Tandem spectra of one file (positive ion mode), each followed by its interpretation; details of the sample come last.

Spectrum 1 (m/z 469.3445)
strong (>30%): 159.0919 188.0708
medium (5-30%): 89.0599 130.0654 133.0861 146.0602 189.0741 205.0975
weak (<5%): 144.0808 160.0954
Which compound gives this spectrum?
Composition C29H45N2O3+; not identified further. Class: Carboxylic acids and derivatives. (p = 1.00). Observed at 6.6 min.
Peaks: 205.0975: C11H13N2O2+; 188.0708: C11H10NO2+; 159.0919: C10H11N2+; 146.0602: C9H8NO+; 144.0808: C10H10N+; 130.0654: C9H8N+

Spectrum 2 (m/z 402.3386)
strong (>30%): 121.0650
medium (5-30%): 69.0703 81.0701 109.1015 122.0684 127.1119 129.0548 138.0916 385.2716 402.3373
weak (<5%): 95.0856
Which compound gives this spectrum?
C26H44NO2+; most likely C26H43NO2 as [M+H]+. No structure assigned. (p = 0.89). Observed at 6.6 min.
Peaks: 402.3373: precursor; 138.0916: C8H12NO+; 127.1119: C8H15O+; 121.0650: C8H9O+; 109.1015: C8H13+; 95.0856: C7H11+; 81.0701: C6H9+; 69.0703: C5H9+

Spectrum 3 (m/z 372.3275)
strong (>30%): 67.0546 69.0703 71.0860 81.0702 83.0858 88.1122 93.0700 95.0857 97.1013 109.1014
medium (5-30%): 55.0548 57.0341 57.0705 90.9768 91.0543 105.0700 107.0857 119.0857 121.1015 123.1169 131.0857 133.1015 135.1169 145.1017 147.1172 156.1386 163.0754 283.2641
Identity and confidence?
Composition C25H42NO+; not identified further. (p = 1.00). Observed at 6.7 min.
Candidates, with the chance of each: amylamine-C20:5, CCC=CCC=CCC=CCC=CCC=CCCCC(=O)NCCCCC as [M+H]+ 0.07; CCCCCNC(=O)CCCC=CCC=CCC=CC=CC(O)CCCCC as [M+H-H2O]+ (in silico) 0.06; not listed 0.87
Peaks: 156.1386: C9H18NO+; 147.1172: C11H15+; 145.1017: C11H13+; 135.1169: C10H15+; 133.1015: C10H13+; 131.0857: C10H11+; 123.1169: C9H15+; 119.0857: C9H11+; 109.1014: C8H13+; 107.0857: C8H11+; 105.0700: C8H9+; 97.1013: C7H13+; 95.0857: C7H11+; 93.0700: C7H9+; 91.0543: C7H7+; 88.1122: C5H14N+; 83.0858: C6H11+; 81.0702: C6H9+; 71.0860: C5H11+; 69.0703: C5H9+; 67.0546: C5H7+; 57.0705: C4H9+; 57.0341: C3H5O+; 55.0548: C4H7+

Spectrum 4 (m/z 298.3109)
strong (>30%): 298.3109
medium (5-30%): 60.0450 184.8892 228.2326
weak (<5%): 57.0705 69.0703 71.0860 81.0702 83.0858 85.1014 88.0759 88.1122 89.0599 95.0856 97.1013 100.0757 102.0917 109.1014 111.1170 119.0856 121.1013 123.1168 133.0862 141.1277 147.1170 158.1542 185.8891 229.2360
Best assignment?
C19H40NO+; most likely C19H39NO as [M+H]+. No structure assigned. (p = 0.97). Observed at 6.8 min.
Peaks: 298.3109: precursor; 228.2326: C14H30NO+; 158.1542: C9H20NO+; 141.1277: C9H17O+; 123.1168: C9H15+; 111.1170: C8H15+; 109.1014: C8H13+; 102.0917: C5H12NO+; 100.0757: C5H10NO+; 97.1013: C7H13+; 95.0856: C7H11+; 88.1122: C5H14N+; 88.0759: C4H10NO+; 85.1014: C6H13+; 83.0858: C6H11+; 81.0702: C6H9+; 71.0860: C5H11+; 69.0703: C5H9+; 60.0450: C2H6NO+; 57.0705: C4H9+

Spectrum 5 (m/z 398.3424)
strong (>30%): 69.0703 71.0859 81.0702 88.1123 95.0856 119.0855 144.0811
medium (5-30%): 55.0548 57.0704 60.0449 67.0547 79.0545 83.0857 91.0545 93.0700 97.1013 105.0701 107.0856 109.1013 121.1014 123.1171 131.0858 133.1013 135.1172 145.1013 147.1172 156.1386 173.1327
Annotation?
Level 3: C27H43NO | [M+H]+ | *NCCCCC with * = one 22:6 acyl chain or isomer. Observed at 6.9 min.
Peaks: 173.1327: C13H17+; 156.1386: C9H18NO+; 147.1172: C11H15+; 145.1013: C11H13+; 135.1172: C10H15+; 133.1013: C10H13+; 131.0858: C10H11+; 119.0855: C9H11+; 109.1013: C8H13+; 107.0856: C8H11+; 105.0701: C8H9+; 95.0856: C7H11+; 93.0700: C7H9+; 91.0545: C7H7+; 88.1123: C5H14N+; 83.0857: C6H11+; 81.0702: C6H9+; 79.0545: C6H7+; 71.0859: C5H11+; 69.0703: C5H9+; 67.0547: C5H7+; 57.0704: C4H9+; 55.0548: C4H7+

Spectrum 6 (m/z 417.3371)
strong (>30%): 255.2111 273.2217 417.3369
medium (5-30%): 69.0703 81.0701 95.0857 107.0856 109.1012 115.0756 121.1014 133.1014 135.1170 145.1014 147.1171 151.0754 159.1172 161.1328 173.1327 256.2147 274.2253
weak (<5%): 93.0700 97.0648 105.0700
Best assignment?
Level 3: C27H44O3 | [M+H]+ | Tigogenin or isomer | CC1CCC2(OC1)OC1CC3C4CCC5CC(O)CCC5(C)C4CCC3(C)C1C2C. Belongs to Prenol lipids. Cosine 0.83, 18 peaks. Observed at 7.0 min.
Peaks: 417.3369: precursor; 273.2217: C19H29O+; 255.2111: C19H27+; 173.1327: C13H17+; 161.1328: C12H17+; 159.1172: C12H15+; 147.1171: C11H15+; 145.1014: C11H13+; 135.1170: C10H15+; 133.1014: C10H13+; 115.0756: C6H11O2+; 109.1012: C8H13+; 105.0700: C8H9+; 97.0648: C6H9O+; 95.0857: C7H11+; 81.0701: C6H9+; 69.0703: C5H9+

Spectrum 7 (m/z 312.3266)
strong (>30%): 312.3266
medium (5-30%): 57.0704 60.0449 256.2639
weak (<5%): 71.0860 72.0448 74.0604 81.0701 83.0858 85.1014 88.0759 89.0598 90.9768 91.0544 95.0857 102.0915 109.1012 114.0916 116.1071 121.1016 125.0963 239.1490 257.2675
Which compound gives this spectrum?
C20H42NO+; most likely C20H41NO as [M+H]+. No structure assigned. (p = 0.99). Observed at 7.1 min.
Peaks: 312.3266: precursor; 256.2639: C16H34NO+; 125.0963: C8H13O+; 116.1071: C6H14NO+; 114.0916: C6H12NO+; 109.1012: C8H13+; 102.0915: C5H12NO+; 95.0857: C7H11+; 88.0759: C4H10NO+; 85.1014: C6H13+; 83.0858: C6H11+; 81.0701: C6H9+; 74.0604: C3H8NO+; 72.0448: C3H6NO+; 71.0860: C5H11+; 60.0449: C2H6NO+; 57.0704: C4H9+

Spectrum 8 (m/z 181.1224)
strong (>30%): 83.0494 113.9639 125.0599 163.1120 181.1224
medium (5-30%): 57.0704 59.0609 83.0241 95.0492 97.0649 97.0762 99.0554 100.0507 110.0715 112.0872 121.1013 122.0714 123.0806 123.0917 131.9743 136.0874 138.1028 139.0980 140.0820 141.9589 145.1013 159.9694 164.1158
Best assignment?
C11H17O2+; most likely C11H16O2 as [M+H]+. No structure assigned. (p = 0.92). Observed at 7.1 min.
Candidates for C11H16O2 [M+H]+, with the chance of each: Dihydroactinidiolide, CC1(C)CCCC2(C)OC(=O)C=C12 0.11; 2,2-dimethyl-5,6,7,8-tetrahydro-3H-chromen-4-one, CC1(C)CC(=O)C2=C(CCCC2)O1 0.07; 5,5-dimethyl-4-prop-2-enylcyclohexane-1,3-dione, C=CCC1C(=O)CC(=O)CC1(C)C 0.05; 2,2-dimethyl-4,5,6,7-tetrahydro-3H-chromen-8-one, CC1(C)CCC2=C(O1)C(=O)CCC2 0.03; 4-acetyl-3,5,5-trimethylcyclohex-2-en-1-one, CC(=O)C1C(C)=CC(=O)CC1(C)C 0.03; not listed 0.71
Peaks: 181.1224: precursor; 163.1120: C11H15O+; 145.1013: C11H13+; 125.0599: C7H9O2+; 123.0806: C8H11O+; 97.0649: C6H9O+; 95.0492: C6H7O+; 83.0494: C5H7O+; 57.0704: C4H9+

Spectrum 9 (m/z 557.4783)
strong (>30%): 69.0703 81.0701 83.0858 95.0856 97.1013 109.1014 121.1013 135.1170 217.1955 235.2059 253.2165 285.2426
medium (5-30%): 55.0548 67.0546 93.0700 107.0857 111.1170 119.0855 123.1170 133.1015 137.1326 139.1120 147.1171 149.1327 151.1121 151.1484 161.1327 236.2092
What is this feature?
Best formula C33H64O6 as [M+H]+; not identified further. Observed at 7.2 min.
Peaks: 285.2426: C17H33O3+; 253.2165: C16H29O2+; 235.2059: C16H27O+; 217.1955: C16H25+; 161.1327: C12H17+; 151.1484: C11H19+; 151.1121: C10H15O+; 149.1327: C11H17+; 147.1171: C11H15+; 139.1120: C9H15O+; 137.1326: C10H17+; 135.1170: C10H15+; 133.1015: C10H13+; 123.1170: C9H15+; 119.0855: C9H11+; 111.1170: C8H15+; 109.1014: C8H13+; 107.0857: C8H11+; 97.1013: C7H13+; 95.0856: C7H11+; 93.0700: C7H9+; 83.0858: C6H11+; 81.0701: C6H9+; 69.0703: C5H9+; 67.0546: C5H7+; 55.0548: C4H7+

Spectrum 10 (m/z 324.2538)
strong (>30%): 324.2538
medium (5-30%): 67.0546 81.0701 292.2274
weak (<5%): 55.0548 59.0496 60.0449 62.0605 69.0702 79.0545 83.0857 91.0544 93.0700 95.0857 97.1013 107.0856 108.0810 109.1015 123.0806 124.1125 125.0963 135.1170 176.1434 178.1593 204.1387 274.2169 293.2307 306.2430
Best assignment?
Composition C19H34NO3+; not identified further. (p = 0.99). Observed at 7.2 min.
Peaks: 324.2538: precursor; 306.2430: C19H32NO2+; 292.2274: C18H30NO2+; 274.2169: C18H28NO+; 178.1593: C12H20N+; 176.1434: C12H18N+; 135.1170: C10H15+; 125.0963: C8H13O+; 124.1125: C8H14N+; 123.0806: C8H11O+; 109.1015: C8H13+; 108.0810: C7H10N+; 107.0856: C8H11+; 97.1013: C7H13+; 95.0857: C7H11+; 93.0700: C7H9+; 91.0544: C7H7+; 83.0857: C6H11+; 81.0701: C6H9+; 79.0545: C6H7+; 69.0702: C5H9+; 67.0546: C5H7+; 62.0605: C2H8NO+; 60.0449: C2H6NO+; 59.0496: C3H7O+; 55.0548: C4H7+

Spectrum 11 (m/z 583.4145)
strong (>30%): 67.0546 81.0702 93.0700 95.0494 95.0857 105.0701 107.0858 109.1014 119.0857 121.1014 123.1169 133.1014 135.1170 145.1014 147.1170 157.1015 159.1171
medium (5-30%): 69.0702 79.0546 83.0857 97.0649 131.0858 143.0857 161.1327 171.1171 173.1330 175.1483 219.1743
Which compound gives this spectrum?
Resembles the [M+H]+ spectrum of Astaxanthin (CC(C=CC=C(C)C=CC1C(C)C(=O)C(=O)CC1(C)C)=CC=CC=C(C)C=CC=C(C)C=CC1C(C)C(=O)C(=O)CC1(C)C, m/z 597.3938); the precursor differs by +H2 -O. So [M+H]+ of C40H54O3. Treat the relationship as a lead only. Observed at 7.3 min.
Peaks: 175.1483: C13H19+; 173.1330: C13H17+; 171.1171: C13H15+; 161.1327: C12H17+; 159.1171: C12H15+; 157.1015: C12H13+; 147.1170: C11H15+; 145.1014: C11H13+; 143.0857: C11H11+; 135.1170: C10H15+; 133.1014: C10H13+; 131.0858: C10H11+; 123.1169: C9H15+; 119.0857: C9H11+; 109.1014: C8H13+; 107.0858: C8H11+; 105.0701: C8H9+; 97.0649: C6H9O+; 95.0857: C7H11+; 95.0494: C6H7O+; 93.0700: C7H9+; 83.0857: C6H11+; 81.0702: C6H9+; 69.0702: C5H9+; 67.0546: C5H7+

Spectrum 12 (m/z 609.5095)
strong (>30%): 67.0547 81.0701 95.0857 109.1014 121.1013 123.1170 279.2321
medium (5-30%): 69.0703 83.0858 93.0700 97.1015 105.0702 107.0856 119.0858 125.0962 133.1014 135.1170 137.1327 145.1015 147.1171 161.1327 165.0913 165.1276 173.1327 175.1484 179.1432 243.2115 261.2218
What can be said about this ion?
Best ion formula, uncertain: C37H69O6+. (p = 0.74). Observed at 7.4 min.
Peaks: 279.2321: C18H31O2+; 261.2218: C18H29O+; 243.2115: C18H27+; 179.1432: C12H19O+; 175.1484: C13H19+; 173.1327: C13H17+; 165.1276: C11H17O+; 165.0913: C10H13O2+; 161.1327: C12H17+; 147.1171: C11H15+; 145.1015: C11H13+; 137.1327: C10H17+; 135.1170: C10H15+; 133.1014: C10H13+; 125.0962: C8H13O+; 123.1170: C9H15+; 119.0858: C9H11+; 109.1014: C8H13+; 107.0856: C8H11+; 105.0702: C8H9+; 97.1015: C7H13+; 95.0857: C7H11+; 93.0700: C7H9+; 83.0858: C6H11+; 81.0701: C6H9+; 69.0703: C5H9+; 67.0547: C5H7+

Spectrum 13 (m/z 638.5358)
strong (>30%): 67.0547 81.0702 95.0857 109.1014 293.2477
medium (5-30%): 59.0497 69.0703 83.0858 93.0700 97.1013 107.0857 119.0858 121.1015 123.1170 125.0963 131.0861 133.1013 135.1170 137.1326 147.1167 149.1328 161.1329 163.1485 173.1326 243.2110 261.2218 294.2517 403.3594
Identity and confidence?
C38H72NO6+; most likely C38H68O6 as [M+NH4]+. No structure assigned. (p = 0.91). Observed at 7.5 min.
Peaks: 293.2477: C19H33O2+; 261.2218: C18H29O+; 243.2110: C18H27+; 173.1326: C13H17+; 163.1485: C12H19+; 161.1329: C12H17+; 149.1328: C11H17+; 147.1167: C11H15+; 137.1326: C10H17+; 135.1170: C10H15+; 133.1013: C10H13+; 131.0861: C10H11+; 125.0963: C8H13O+; 123.1170: C9H15+; 119.0858: C9H11+; 109.1014: C8H13+; 107.0857: C8H11+; 97.1013: C7H13+; 95.0857: C7H11+; 93.0700: C7H9+; 83.0858: C6H11+; 81.0702: C6H9+; 69.0703: C5H9+; 67.0547: C5H7+; 59.0497: C3H7O+

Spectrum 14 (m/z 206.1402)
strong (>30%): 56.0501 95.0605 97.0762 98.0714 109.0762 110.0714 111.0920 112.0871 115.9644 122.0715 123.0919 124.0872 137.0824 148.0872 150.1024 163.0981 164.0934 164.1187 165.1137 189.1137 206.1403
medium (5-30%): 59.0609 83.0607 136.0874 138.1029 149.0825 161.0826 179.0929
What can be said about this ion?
Best ion formula, uncertain: C10H16N5+. (p = 0.59). Observed at 8.0 min.
Peaks: 206.1403: precursor; 189.1137: C10H13N4+; 165.1137: C8H13N4+; 164.1187: C9H14N3+; 164.0934: C7H10N5+; 163.0981: C8H11N4+; 161.0826: C8H9N4+; 150.1024: C8H12N3+; 149.0825: C7H9N4+; 148.0872: C8H10N3+; 138.1029: C7H12N3+; 137.0824: C6H9N4+; 136.0874: C7H10N3+; 124.0872: C6H10N3+; 123.0919: C7H11N2+; 122.0715: C6H8N3+; 112.0871: C5H10N3+; 111.0920: C6H11N2+; 110.0714: C5H8N3+; 109.0762: C6H9N2+; 98.0714: C4H8N3+; 97.0762: C5H9N2+; 95.0605: C5H7N2+; 83.0607: C4H7N2+; 59.0609: C2H7N2+; 56.0501: C3H6N+

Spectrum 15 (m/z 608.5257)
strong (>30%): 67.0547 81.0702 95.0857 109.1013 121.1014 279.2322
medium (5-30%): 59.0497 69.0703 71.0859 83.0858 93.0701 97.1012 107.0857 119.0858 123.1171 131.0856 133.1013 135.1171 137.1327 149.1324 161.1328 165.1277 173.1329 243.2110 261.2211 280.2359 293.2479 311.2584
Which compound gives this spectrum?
C37H70NO5+; most likely C37H66O5 as [M+NH4]+. No structure assigned. (p = 0.90). Observed at 8.0 min.
Peaks: 311.2584: C19H35O3+; 293.2479: C19H33O2+; 279.2322: C18H31O2+; 261.2211: C18H29O+; 243.2110: C18H27+; 173.1329: C13H17+; 165.1277: C11H17O+; 161.1328: C12H17+; 149.1324: C11H17+; 137.1327: C10H17+; 135.1171: C10H15+; 133.1013: C10H13+; 131.0856: C10H11+; 123.1171: C9H15+; 119.0858: C9H11+; 109.1013: C8H13+; 107.0857: C8H11+; 97.1012: C7H13+; 95.0857: C7H11+; 93.0701: C7H9+; 83.0858: C6H11+; 81.0702: C6H9+; 71.0859: C5H11+; 69.0703: C5H9+; 67.0547: C5H7+; 59.0497: C3H7O+

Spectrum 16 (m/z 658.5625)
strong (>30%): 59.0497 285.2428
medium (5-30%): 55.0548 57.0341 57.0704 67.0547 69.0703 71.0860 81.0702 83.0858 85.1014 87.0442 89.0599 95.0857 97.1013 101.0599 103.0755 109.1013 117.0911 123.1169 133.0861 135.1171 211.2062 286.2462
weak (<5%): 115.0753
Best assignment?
Best ion formula, uncertain: C38H76NO7+. Class: Glycerolipids. (p = 0.78). Observed at 8.1 min.
Peaks: 285.2428: C17H33O3+; 211.2062: C14H27O+; 135.1171: C10H15+; 123.1169: C9H15+; 117.0911: C6H13O2+; 115.0753: C6H11O2+; 109.1013: C8H13+; 103.0755: C5H11O2+; 101.0599: C5H9O2+; 97.1013: C7H13+; 95.0857: C7H11+; 87.0442: C4H7O2+; 85.1014: C6H13+; 83.0858: C6H11+; 81.0702: C6H9+; 71.0860: C5H11+; 69.0703: C5H9+; 67.0547: C5H7+; 59.0497: C3H7O+; 57.0704: C4H9+; 57.0341: C3H5O+; 55.0548: C4H7+

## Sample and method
Organism or sample type: Mus musculus
Instrument: Q Exactive
Method: C18 positive mode DDA Q Exactive
Material: feces
Dataset: Maternal Infant Mouse Antibiotics
Repository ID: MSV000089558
